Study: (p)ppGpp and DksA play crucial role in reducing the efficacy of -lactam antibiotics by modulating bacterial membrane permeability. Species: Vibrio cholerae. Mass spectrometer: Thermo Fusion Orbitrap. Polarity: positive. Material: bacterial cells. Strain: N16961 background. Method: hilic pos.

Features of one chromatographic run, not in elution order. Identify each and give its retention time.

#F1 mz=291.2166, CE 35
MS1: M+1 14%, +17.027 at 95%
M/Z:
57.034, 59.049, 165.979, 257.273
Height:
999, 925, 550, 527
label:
C3H5O+, C3H7O+, -, -
Annotation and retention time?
Composition C15H31O5+; not identified further. (p = 0.96). Observed at 14.7 min.
Chance of each structure: 2-[2-[2-(2-prop-2-enoxypropoxy)propoxy]propoxy]propan-1-ol, C=CCOC(C)COC(C)COC(C)COC(C)CO as [M+H]+ 7% | PPG (5), CC(O)COC(C)COC(C)COC(C)COC(C)CO as [M+H-H2O]+ 3% | other 90%

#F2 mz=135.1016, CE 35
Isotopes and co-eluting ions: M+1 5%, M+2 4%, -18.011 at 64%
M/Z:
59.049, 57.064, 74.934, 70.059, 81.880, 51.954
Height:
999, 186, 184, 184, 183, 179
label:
C3H7O+ (loss of C3H8O2), -, -, -, -, -
Annotation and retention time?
Likely formula C6H14O3 ([M+H]+, ion C6H15O3+). (p = 0.93). Observed at 16.4 min.
Chance of each structure for C6H14O3 [M+H]+: 1,2,6-Hexanetriol, OCCCCC(O)CO 43% | Diglyme, COCCOCCOC 7% | poly(propylene glycol) macromolecule, CC(O)COC(C)CO 6% | other 44%

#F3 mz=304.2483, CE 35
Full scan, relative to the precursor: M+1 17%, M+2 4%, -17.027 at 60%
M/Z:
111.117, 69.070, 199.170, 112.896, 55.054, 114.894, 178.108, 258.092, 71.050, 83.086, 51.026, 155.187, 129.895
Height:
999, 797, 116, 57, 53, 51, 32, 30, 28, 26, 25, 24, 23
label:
C8H15+, C5H9+, C12H23O2+, -, C4H7+, -, -, -, -, -, -, -, -
Annotation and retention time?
Composition C16H34NO4+; not identified further. Likely class: Carboxylic acids and derivatives. (p = 1.00). Observed at 17.1 min.

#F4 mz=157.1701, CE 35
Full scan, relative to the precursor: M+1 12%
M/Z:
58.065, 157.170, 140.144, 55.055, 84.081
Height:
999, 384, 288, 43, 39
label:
C3H8N+ (loss of C6H13N), C9H21N2+ (precursor), C9H18N+ (loss of NH3), C4H7+, C5H10N+ tetrahydropyridinium (piperidine type)
What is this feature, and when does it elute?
4-Amino-2,2,6,6-tetramethylpyridine, C9H20N2, [M+H]+, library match (level 2). SMILES CC1(C)CC(N)CC(C)(C)N1. Observed at 10.7 min.

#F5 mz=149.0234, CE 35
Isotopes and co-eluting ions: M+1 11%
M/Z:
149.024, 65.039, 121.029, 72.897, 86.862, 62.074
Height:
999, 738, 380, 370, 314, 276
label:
C8H5O3+ (precursor), C5H5+ (loss of C3O3), C7H5O2+ (loss of CO), -, -, -
Which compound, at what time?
Composition C8H5O3+; not identified further. (p = 1.00). Observed at 10.0 min.

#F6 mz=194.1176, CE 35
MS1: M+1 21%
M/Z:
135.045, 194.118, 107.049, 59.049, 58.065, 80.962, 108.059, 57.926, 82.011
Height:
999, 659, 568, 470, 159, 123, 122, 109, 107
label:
C8H7O2+ (loss of C3H9N), C11H16NO2+ (precursor), C7H7O+ (loss of C4H9NO), C3H7O+, C3H8N+, -, -, -, -
Identity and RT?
Composition C11H16NO2+; not identified further. (p = 1.00). Observed at 10.3 min.
Chance of each structure for C11H16NO2 [M]+: (4-carboxyphenyl)methyl-trimethylazanium, C[N+](C)(C)Cc1ccc(C(=O)O)cc1 33% | other 67%

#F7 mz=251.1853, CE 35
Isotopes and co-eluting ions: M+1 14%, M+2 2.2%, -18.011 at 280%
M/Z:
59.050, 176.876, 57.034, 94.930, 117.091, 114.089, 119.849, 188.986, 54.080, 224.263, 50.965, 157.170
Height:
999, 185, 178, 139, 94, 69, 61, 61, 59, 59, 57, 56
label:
C3H7O+, -, C3H5O+, -, C6H13O2+, -, -, -, -, -, -, -
What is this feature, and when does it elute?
Composition C12H27O5+; not identified further. Another ion of the same compound would help confirm this. (p = 0.93). Observed at 10.9 min.
